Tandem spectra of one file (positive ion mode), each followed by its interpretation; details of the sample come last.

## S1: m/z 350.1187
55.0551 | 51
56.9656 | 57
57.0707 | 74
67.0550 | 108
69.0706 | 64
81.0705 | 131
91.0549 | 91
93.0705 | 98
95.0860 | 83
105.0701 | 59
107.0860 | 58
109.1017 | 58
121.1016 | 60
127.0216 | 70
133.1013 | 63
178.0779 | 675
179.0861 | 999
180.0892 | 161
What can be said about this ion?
Ion C19H21NNaO2S+, likely [M+Na]+ of C19H21NO2S; structure open. Likely class: Fluorenes. This ion alone may not settle the call. It comes off at 10.3 min. Collision energy 55.
Peak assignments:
- 179.0861 = C14H11+
- 178.0779 = C14H10+•
- 133.1013 = C10H13+
- 127.0216 = C6H7OS+
- 121.1016 = C9H13+
- 109.1017 = C8H13+
- 107.0860 = C8H11+
- 105.0701 = C8H9+
- 95.0860 = C7H11+
- 93.0705 = C7H9+
- 91.0549 = C7H7+
- 81.0705 = C6H9+
- 69.0706 = C5H9+
- 67.0550 = C5H7+
- 57.0707 = C4H9+
- 55.0551 = C4H7+

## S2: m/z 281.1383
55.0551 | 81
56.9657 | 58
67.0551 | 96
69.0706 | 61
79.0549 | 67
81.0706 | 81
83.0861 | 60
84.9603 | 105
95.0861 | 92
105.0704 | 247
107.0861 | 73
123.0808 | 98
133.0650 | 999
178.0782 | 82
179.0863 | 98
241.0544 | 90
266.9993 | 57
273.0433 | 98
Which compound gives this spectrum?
The ion is C15H21O5+. It comes off at 10.3 min. Collision energy 55.
Peak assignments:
- 179.0863 = C14H11+
- 133.0650 = C9H9O+
- 123.0808 = C8H11O+
- 107.0861 = C8H11+
- 105.0704 = C8H9+
- 95.0861 = C7H11+
- 83.0861 = C6H11+
- 81.0706 = C6H9+
- 79.0549 = C6H7+
- 69.0706 = C5H9+
- 67.0551 = C5H7+
- 55.0551 = C4H7+

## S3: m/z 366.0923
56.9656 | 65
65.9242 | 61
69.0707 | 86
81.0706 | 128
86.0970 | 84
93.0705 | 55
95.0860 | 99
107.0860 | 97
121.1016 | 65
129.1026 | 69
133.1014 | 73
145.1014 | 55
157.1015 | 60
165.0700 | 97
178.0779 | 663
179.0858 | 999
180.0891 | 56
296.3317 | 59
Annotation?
Ion C19H21KNO2S+, likely [M+K]+ of C19H21NO2S; structure open. Likely class: Fluorenes. This ion alone may not settle the call. It comes off at 10.3 min. Collision energy 55.
Peak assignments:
- 179.0858 = C14H11+
- 178.0779 = C14H10+•
- 165.0700 = C13H9+
- 157.1015 = C12H13+
- 145.1014 = C11H13+
- 133.1014 = C10H13+
- 121.1016 = C9H13+
- 107.0860 = C8H11+
- 95.0860 = C7H11+
- 93.0705 = C7H9+
- 86.0970 = C5H12N+
- 81.0706 = C6H9+
- 69.0707 = C5H9+

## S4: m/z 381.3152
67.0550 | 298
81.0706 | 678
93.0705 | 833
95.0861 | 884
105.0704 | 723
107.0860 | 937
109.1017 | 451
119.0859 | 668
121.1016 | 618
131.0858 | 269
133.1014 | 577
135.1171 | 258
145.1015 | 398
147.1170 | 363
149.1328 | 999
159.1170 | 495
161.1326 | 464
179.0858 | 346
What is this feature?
Best ion formula, uncertain: C27H41O+. It comes off at 10.3 min. Collision energy 55.
Peak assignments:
- 179.0858 = C14H11+
- 161.1326 = C12H17+
- 159.1170 = C12H15+
- 149.1328 = C11H17+
- 147.1170 = C11H15+
- 145.1015 = C11H13+
- 135.1171 = C10H15+
- 133.1014 = C10H13+
- 131.0858 = C10H11+
- 121.1016 = C9H13+
- 119.0859 = C9H11+
- 109.1017 = C8H13+
- 107.0860 = C8H11+
- 105.0704 = C8H9+
- 95.0861 = C7H11+
- 93.0705 = C7H9+
- 81.0706 = C6H9+
- 67.0550 = C5H7+

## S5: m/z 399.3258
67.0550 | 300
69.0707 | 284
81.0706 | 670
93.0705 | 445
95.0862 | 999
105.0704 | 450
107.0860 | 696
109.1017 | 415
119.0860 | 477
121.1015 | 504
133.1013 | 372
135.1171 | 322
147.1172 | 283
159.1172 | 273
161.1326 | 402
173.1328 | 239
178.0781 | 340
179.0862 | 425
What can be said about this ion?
The ion is C27H43O2+. It comes off at 10.3 min. Collision energy 55.
Peak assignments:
- 179.0862 = C14H11+
- 173.1328 = C13H17+
- 161.1326 = C12H17+
- 159.1172 = C12H15+
- 147.1172 = C11H15+
- 135.1171 = C10H15+
- 133.1013 = C10H13+
- 121.1015 = C9H13+
- 119.0860 = C9H11+
- 109.1017 = C8H13+
- 107.0860 = C8H11+
- 105.0704 = C8H9+
- 95.0862 = C7H11+
- 93.0705 = C7H9+
- 81.0706 = C6H9+
- 69.0707 = C5H9+
- 67.0550 = C5H7+

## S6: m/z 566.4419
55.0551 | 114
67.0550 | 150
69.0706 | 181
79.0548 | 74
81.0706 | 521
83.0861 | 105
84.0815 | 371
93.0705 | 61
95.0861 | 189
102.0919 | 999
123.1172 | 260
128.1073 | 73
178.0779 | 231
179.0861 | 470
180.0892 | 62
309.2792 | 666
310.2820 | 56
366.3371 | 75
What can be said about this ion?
The ion is C33H60NO6+. It comes off at 10.4 min. Collision energy 55.
Peak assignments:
- 366.3371 = C23H44NO2+
- 309.2792 = C20H37O2+
- 179.0861 = C14H11+
- 178.0779 = C14H10+•
- 128.1073 = C7H14NO+
- 123.1172 = C9H15+
- 102.0919 = C5H12NO+
- 95.0861 = C7H11+
- 93.0705 = C7H9+
- 84.0815 = C5H10N+
- 83.0861 = C6H11+
- 81.0706 = C6H9+
- 79.0548 = C6H7+
- 69.0706 = C5H9+
- 67.0550 = C5H7+
- 55.0551 = C4H7+

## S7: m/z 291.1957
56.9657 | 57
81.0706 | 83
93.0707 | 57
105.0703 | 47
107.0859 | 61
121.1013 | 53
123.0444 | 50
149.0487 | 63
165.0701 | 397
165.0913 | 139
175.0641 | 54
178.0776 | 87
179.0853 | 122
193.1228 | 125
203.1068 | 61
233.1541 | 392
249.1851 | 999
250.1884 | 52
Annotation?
The ion is C18H27O3+. It comes off at 10.4 min. Collision energy 55.
Peak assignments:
- 249.1851 = C16H25O2+ (loss of C2H2O)
- 233.1541 = C15H21O2+ (loss of C3H6O)
- 203.1068 = C13H15O2+ (loss of C5H12O)
- 193.1228 = C12H17O2+ (loss of C6H10O)
- 165.0913 = C10H13O2+
- 123.0444 = C7H7O2+
- 121.1013 = C9H13+
- 107.0859 = C8H11+
- 105.0703 = C8H9+
- 93.0707 = C7H9+
- 81.0706 = C6H9+

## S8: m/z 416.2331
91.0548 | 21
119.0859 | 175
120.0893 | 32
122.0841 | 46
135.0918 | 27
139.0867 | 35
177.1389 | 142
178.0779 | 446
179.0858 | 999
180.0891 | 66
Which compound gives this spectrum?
C26H30N3O2+ fits the precursor and fragments; [M+H]+ of C26H29N3O2. Structure not assigned. It comes off at 10.4 min. Collision energy 55.
Peak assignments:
- 179.0858 = C14H11+
- 178.0779 = C14H10+•
- 177.1389 = C11H17N2+
- 119.0859 = C9H11+

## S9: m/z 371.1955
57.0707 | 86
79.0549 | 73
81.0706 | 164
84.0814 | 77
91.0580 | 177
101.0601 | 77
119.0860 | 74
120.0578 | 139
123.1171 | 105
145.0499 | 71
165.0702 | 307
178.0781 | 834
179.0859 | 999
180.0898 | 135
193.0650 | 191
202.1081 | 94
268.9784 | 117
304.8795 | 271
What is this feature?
The ion is C21H27N2O4+. It comes off at 10.4 min. Collision energy 55.
Peak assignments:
- 202.1081 = C9H16NO4+
- 193.0650 = C14H9O+
- 179.0859 = C14H11+
- 178.0781 = C14H10+•
- 165.0702 = C13H9+
- 145.0499 = C6H9O4+
- 123.1171 = C9H15+
- 120.0578 = C8H8O+•
- 119.0860 = C9H11+
- 101.0601 = C5H9O2+
- 84.0814 = C5H10N+
- 81.0706 = C6H9+
- 79.0549 = C6H7+
- 57.0707 = C4H9+
Candidates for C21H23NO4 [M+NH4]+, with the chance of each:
- Fmoc-L-leucine, CC(C)CC(NC(=O)OCC1c2ccccc2-c2ccccc21)C(=O)O: 19%
- FMOC-L-Isoleucine, CCC(C)C(NC(=O)OCC1c2ccccc2-c2ccccc21)C(=O)O: 14%
- Fmoc-N-Me-Val-OH, CC(C)C(C(=O)O)N(C)C(=O)OCC1c2ccccc2-c2ccccc21: 5%
- CCCC(C(=O)O)N(C)C(=O)OCC1c2ccccc2-c2ccccc21: 4%
- not listed: 58%

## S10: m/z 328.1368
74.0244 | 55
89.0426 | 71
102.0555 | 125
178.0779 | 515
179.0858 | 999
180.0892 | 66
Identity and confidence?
Ion C19H22NO2S+, likely [M+H]+ of C19H21NO2S; structure open. Likely class: Fluorenes. It comes off at 10.4 min. Collision energy 55.
Peak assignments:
- 179.0858 = C14H11+
- 178.0779 = C14H10+•
- 102.0555 = C4H8NO2+
- 89.0426 = C4H9S+
- 74.0244 = C2H4NO2+
Candidates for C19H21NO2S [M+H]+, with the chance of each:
- 9H-fluoren-9-ylmethyl N-(3-methylsulfanylpropyl)carbamate, CSCCCNC(=O)OCC1c2ccccc2-c2ccccc21 (in silico): 21%
- not listed: 79%

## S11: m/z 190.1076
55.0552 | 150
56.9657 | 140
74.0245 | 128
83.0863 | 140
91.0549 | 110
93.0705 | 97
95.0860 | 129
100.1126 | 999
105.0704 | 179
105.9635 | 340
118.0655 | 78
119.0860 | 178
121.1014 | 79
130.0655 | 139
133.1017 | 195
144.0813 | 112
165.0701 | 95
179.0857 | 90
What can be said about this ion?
The ion is C8H16NO4+. Likely class: Carboxylic acids and derivatives. It comes off at 10.4 min. Collision energy 55.
Peak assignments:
- 118.0655 = C8H8N+ (loss of H8O4)
- 100.1126 = C6H14N+ (loss of C2H2O4)
- 95.0860 = C7H11+ (loss of CH5NO4)
- 93.0705 = C7H9+ (loss of CH7NO4)
- 91.0549 = C7H7+ (loss of CH9NO4)
- 83.0863 = C6H11+
- 74.0245 = C2H4NO2+
- 55.0552 = C4H7+

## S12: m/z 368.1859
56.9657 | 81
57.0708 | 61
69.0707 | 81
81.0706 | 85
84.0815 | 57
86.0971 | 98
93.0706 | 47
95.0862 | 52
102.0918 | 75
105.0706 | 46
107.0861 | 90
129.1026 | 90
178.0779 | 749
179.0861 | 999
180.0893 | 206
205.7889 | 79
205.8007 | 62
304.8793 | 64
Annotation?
The ion is C22H26NO4+. It comes off at 10.4 min. Collision energy 55.
Peak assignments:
- 179.0861 = C14H11+
- 178.0779 = C14H10+•
- 107.0861 = C8H11+
- 105.0706 = C8H9+
- 95.0862 = C7H11+
- 93.0706 = C7H9+
- 81.0706 = C6H9+
- 69.0707 = C5H9+
- 57.0708 = C4H9+

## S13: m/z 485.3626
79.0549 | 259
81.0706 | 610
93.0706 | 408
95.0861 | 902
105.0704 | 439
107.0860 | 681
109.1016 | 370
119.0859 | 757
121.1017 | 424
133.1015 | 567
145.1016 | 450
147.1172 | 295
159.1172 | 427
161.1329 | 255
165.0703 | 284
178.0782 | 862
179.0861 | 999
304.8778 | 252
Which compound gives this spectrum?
The ion is C31H49O4+. It comes off at 10.5 min. Collision energy 55.
Peak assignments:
- 179.0861 = C14H11+
- 178.0782 = C14H10+•
- 165.0703 = C13H9+
- 161.1329 = C12H17+
- 159.1172 = C12H15+
- 147.1172 = C11H15+
- 145.1016 = C11H13+
- 133.1015 = C10H13+
- 121.1017 = C9H13+
- 119.0859 = C9H11+
- 109.1016 = C8H13+
- 107.0860 = C8H11+
- 105.0704 = C8H9+
- 95.0861 = C7H11+
- 93.0706 = C7H9+
- 81.0706 = C6H9+
- 79.0549 = C6H7+

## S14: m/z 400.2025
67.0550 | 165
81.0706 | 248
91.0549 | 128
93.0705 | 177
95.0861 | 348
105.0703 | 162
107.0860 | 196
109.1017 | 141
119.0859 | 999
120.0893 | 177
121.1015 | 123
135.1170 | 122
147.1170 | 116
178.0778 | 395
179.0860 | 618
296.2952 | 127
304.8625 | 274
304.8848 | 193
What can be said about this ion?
The ion is C25H26N3O2+. This ion alone may not settle the call. It comes off at 10.5 min. Collision energy 55.
Peak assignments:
- 179.0860 = C14H11+
- 178.0778 = C14H10+•
- 147.1170 = C11H15+
- 135.1170 = C10H15+
- 121.1015 = C9H13+
- 119.0859 = C9H11+
- 109.1017 = C8H13+
- 107.0860 = C8H11+
- 105.0703 = C8H9+
- 95.0861 = C7H11+
- 93.0705 = C7H9+
- 91.0549 = C7H7+
- 81.0706 = C6H9+
- 67.0550 = C5H7+

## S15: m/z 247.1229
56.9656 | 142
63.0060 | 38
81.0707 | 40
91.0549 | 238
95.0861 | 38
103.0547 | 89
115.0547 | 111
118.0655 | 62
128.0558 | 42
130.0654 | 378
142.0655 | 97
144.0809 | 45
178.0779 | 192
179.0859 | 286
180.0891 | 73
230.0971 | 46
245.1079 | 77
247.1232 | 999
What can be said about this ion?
The ion is C17H15N2+. It comes off at 10.5 min. Collision energy 55.
Peak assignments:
- 247.1232 = precursor
- 230.0971 = C17H12N+ (loss of NH3)
- 179.0859 = C14H11+ (loss of C3H4N2)
- 178.0779 = C14H10+•
- 144.0809 = C10H10N+
- 142.0655 = C10H8N+
- 130.0654 = C9H8N+
- 118.0655 = C8H8N+
- 115.0547 = C9H7+
- 103.0547 = C8H7+
- 91.0549 = C7H7+
- 81.0707 = C6H9+
Candidates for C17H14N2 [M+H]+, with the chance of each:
- 3,3'-Diindolylmethane, c1ccc2c(Cc3c[nH]c4ccccc34)c[nH]c2c1: 10%
- not listed: 90%

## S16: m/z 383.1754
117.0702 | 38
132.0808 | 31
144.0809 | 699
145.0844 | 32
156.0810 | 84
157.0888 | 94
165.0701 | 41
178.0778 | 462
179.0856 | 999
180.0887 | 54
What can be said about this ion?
Ion C25H23N2O2+, likely [M+H]+ of C25H22N2O2; structure open. Likely class: Fluorenes. It comes off at 10.6 min. Collision energy 55.
Peak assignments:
- 179.0856 = C14H11+
- 178.0778 = C14H10+•
- 165.0701 = C13H9+
- 156.0810 = C11H10N+
- 144.0809 = C10H10N+
Candidates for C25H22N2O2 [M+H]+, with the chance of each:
- 9H-fluoren-9-ylmethyl N-[2-(1H-indol-3-yl)ethyl]carbamate, O=C(NCCc1c[nH]c2ccccc12)OCC1c2ccccc2-c2ccccc21 (in silico): 14%
- not listed: 86%

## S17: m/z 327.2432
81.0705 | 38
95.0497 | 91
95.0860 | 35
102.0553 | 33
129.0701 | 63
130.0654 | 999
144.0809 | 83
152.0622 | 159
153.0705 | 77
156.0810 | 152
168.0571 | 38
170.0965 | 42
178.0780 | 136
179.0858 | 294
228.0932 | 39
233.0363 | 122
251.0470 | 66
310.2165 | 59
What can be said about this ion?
Formula only (level 4): C21H30N2O, [M+H]+. It comes off at 10.7 min. Collision energy 55.
Peak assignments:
- 179.0858 = C14H11+
- 178.0780 = C14H10+•
- 170.0965 = C12H12N+
- 156.0810 = C11H10N+
- 153.0705 = C12H9+
- 152.0622 = C12H8+•
- 144.0809 = C10H10N+
- 130.0654 = C9H8N+
- 129.0701 = C10H9+
- 95.0497 = C6H7O+

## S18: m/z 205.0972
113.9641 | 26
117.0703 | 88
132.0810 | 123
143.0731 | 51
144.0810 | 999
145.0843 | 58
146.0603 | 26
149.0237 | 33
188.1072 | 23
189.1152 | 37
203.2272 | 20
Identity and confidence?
The ion is C11H13N2O2+. Likely class: Indoles and derivatives. It comes off at 10.7 min. Collision energy 55.
Peak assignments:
- 144.0810 = C10H10N+ (loss of CH3NO2)
- 132.0810 = C9H10N+ (loss of C2H3NO2)
- 117.0703 = C9H9+ (loss of C2H4N2O2)

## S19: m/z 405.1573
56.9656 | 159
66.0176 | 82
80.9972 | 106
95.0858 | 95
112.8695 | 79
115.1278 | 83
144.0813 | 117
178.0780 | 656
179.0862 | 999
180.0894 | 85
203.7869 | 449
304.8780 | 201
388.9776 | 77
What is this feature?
Ion C25H22N2NaO2+, likely [M+Na]+ of C25H22N2O2; structure open. Likely class: Fluorenes. This ion alone may not settle the call. It comes off at 10.7 min. Collision energy 55.
Peak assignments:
- 179.0862 = C14H11+
- 178.0780 = C14H10+•
- 144.0813 = C10H10N+
- 95.0858 = C7H11+
- 80.9972 = C4HO2+

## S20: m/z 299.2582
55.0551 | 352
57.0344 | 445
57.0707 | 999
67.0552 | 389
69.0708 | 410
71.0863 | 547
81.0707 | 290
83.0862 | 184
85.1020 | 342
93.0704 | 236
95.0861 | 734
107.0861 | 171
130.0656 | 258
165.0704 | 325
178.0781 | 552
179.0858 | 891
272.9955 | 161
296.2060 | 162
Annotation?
The ion is C18H35O3+. It comes off at 10.7 min. Collision energy 55.
Peak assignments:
- 107.0861 = C8H11+
- 95.0861 = C7H11+
- 93.0704 = C7H9+
- 85.1020 = C6H13+
- 83.0862 = C6H11+
- 81.0707 = C6H9+
- 71.0863 = C5H11+
- 69.0708 = C5H9+
- 67.0552 = C5H7+
- 57.0707 = C4H9+
- 57.0344 = C3H5O+
- 55.0551 = C4H7+

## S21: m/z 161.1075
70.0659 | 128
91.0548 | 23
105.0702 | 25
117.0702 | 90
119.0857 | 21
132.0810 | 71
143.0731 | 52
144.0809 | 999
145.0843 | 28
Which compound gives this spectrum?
Ion C10H13N2+, likely [M+H]+ of C10H12N2; structure open. Likely class: Indoles and derivatives. It comes off at 10.7 min. Collision energy 55.
Peak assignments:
- 144.0809 = C10H10N+ (loss of NH3)
- 132.0810 = C9H10N+ (loss of CH3N)
- 117.0702 = C9H9+ (loss of CH4N2)
- 70.0659 = C4H8N+ (loss of C6H5N)
Candidates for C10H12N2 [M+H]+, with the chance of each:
- Tryptamine, NCCc1c[nH]c2ccccc12: 20%
- not listed: 80%

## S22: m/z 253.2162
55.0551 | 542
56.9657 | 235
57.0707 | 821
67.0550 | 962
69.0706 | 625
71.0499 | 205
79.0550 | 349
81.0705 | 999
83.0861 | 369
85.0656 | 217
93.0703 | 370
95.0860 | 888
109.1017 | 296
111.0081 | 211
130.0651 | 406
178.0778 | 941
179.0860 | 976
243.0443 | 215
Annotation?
The ion is C16H29O2+. It comes off at 10.8 min. Collision energy 55.
Peak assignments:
- 109.1017 = C8H13+
- 95.0860 = C7H11+
- 93.0703 = C7H9+
- 85.0656 = C5H9O+
- 83.0861 = C6H11+
- 81.0705 = C6H9+
- 79.0550 = C6H7+
- 71.0499 = C4H7O+
- 69.0706 = C5H9+
- 67.0550 = C5H7+
- 57.0707 = C4H9+
- 55.0551 = C4H7+

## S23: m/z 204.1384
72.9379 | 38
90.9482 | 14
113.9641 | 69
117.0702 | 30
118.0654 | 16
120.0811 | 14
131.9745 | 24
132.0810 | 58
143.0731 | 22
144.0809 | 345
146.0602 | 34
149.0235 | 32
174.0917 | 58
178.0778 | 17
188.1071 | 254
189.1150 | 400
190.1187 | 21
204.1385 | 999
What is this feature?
Ion C13H18NO+, likely [M+H]+ of C13H17NO; structure open. It comes off at 10.8 min. Collision energy 55.
Peak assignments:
- 204.1385 = precursor
- 189.1150 = C12H15NO+•
- 188.1071 = C12H14NO+ (loss of CH4)
- 174.0917 = C11H12NO+ (loss of C2H6)
- 146.0602 = C9H8NO+ (loss of C4H10)
- 144.0809 = C10H10N+ (loss of C3H8O)
- 132.0810 = C9H10N+ (loss of C4H8O)
- 117.0702 = C9H9+ (loss of C4H9NO)

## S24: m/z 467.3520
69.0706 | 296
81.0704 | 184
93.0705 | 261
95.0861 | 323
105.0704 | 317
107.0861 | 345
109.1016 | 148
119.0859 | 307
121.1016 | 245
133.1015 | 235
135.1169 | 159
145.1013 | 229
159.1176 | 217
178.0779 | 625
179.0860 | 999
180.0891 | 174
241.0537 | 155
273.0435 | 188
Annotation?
Best ion formula, uncertain: C31H47O3+. This ion alone may not settle the call. It comes off at 10.8 min. Collision energy 55.
Peak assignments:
- 179.0860 = C14H11+
- 178.0779 = C14H10+•
- 159.1176 = C12H15+
- 145.1013 = C11H13+
- 135.1169 = C10H15+
- 133.1015 = C10H13+
- 121.1016 = C9H13+
- 119.0859 = C9H11+
- 109.1016 = C8H13+
- 107.0861 = C8H11+
- 105.0704 = C8H9+
- 95.0861 = C7H11+
- 93.0705 = C7H9+
- 81.0704 = C6H9+
- 69.0706 = C5H9+

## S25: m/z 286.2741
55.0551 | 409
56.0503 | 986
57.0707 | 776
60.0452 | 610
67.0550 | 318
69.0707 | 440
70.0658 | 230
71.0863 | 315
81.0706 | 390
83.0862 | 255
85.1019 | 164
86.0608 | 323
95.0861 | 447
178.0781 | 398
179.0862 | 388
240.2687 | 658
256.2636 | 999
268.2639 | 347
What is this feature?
The ion is C17H36NO2+. Likely class: Organooxygen compounds. It comes off at 10.8 min. Collision energy 55.
Peak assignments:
- 268.2639 = C17H34NO+ (loss of H2O)
- 256.2636 = C16H34NO+ (loss of CH2O)
- 240.2687 = C16H34N+ (loss of CH2O2)
- 95.0861 = C7H11+
- 86.0608 = C4H8NO+
- 85.1019 = C6H13+
- 83.0862 = C6H11+
- 81.0706 = C6H9+
- 71.0863 = C5H11+
- 70.0658 = C4H8N+
- 69.0707 = C5H9+
- 67.0550 = C5H7+
- 60.0452 = C2H6NO+
- 57.0707 = C4H9+
- 56.0503 = C3H6N+
- 55.0551 = C4H7+

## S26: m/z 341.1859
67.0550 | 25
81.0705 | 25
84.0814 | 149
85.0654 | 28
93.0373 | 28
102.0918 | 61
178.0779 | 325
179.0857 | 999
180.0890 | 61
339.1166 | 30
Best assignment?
The ion is C20H25N2O3+. Likely class: Fluorenes. It comes off at 10.9 min. Collision energy 55.
Peak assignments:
- 179.0857 = C14H11+
- 178.0779 = C14H10+•
- 102.0918 = C5H12NO+
- 84.0814 = C5H10N+
Candidates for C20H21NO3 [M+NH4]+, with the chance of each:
- Fmoc-Prolinol, O=C(OCC1c2ccccc2-c2ccccc21)N1CCCC1CO: 17%
- not listed: 83%

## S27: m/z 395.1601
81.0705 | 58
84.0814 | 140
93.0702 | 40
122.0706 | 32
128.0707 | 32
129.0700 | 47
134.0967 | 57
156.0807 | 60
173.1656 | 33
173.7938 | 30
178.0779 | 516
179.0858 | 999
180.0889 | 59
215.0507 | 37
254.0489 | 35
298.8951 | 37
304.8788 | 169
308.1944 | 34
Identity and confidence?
Ion C22H23N2O5+, likely [M+H]+ of C22H22N2O5; structure open. Likely class: Fluorenes. It comes off at 11.0 min. Collision energy 55.
Peak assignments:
- 179.0858 = C14H11+
- 178.0779 = C14H10+•
- 156.0807 = C11H10N+
- 134.0967 = C9H12N+
- 129.0700 = C10H9+
- 93.0702 = C7H9+
- 84.0814 = C5H10N+
- 81.0705 = C6H9+
Candidates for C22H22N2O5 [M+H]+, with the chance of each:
- O=C(NCC(=O)N1CCCC1C(=O)O)OCC1c2ccccc2-c2ccccc21: 36%
- O=C(O)CN(C(=O)CNC(=O)OCC1c2ccccc2-c2ccccc21)C1CC1: 3%
- CN(C(=O)CNC(=O)OCC1c2ccccc2-c2ccccc21)C1(C(=O)O)CC1: 3%
- C=CCN(CC(=O)O)C(=O)CNC(=O)OCC1c2ccccc2-c2ccccc21: 3%
- not listed: 55%

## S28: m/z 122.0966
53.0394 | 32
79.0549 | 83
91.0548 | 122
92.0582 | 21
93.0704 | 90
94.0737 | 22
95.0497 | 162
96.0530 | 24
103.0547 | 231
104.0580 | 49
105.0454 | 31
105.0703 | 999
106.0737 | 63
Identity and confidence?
The ion is C8H12N+. Likely class: Organonitrogen compounds. It comes off at 11.0 min. Collision energy 55.
Peak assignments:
- 105.0703 = C8H9+ (loss of NH3)
- 93.0704 = C7H9+ (loss of CH3N)
- 91.0548 = C7H7+ (loss of CH5N)
- 79.0549 = C6H7+ (loss of C2H5N)

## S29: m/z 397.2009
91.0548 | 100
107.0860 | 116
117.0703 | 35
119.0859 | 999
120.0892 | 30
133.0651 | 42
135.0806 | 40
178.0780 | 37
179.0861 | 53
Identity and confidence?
The ion is C24H29O5+. It comes off at 11.1 min. Collision energy 55.
Peak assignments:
- 179.0861 = C14H11+
- 133.0651 = C9H9O+
- 119.0859 = C9H11+
- 107.0860 = C8H11+
- 91.0548 = C7H7+
Candidates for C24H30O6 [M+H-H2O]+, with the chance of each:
- Dimethyldibenzylidene sorbitol, Cc1ccc(C2OC3COC(c4ccc(C)c(C)c4)OC3C(C(O)CO)O2)cc1C: 21%
- Cc1ccc(C)c(C2OC3COC(c4cc(C)ccc4C)OC3C(C(O)CO)O2)c1: 7%
- not listed: 72%

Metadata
Sample origin: Bacteroides thetaiotaomicron
Acquired on: Thermo Q-Exactive HF
Preparation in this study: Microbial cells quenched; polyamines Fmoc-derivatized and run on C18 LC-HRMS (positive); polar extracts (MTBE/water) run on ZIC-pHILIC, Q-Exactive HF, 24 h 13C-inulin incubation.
Sample metadata: strain: ATCC 29148; method: Fmoc-derivatization-LC-HRMS; material: microbial cells; time: 24 h; treatment: 13C-labelled inulin tracer
Data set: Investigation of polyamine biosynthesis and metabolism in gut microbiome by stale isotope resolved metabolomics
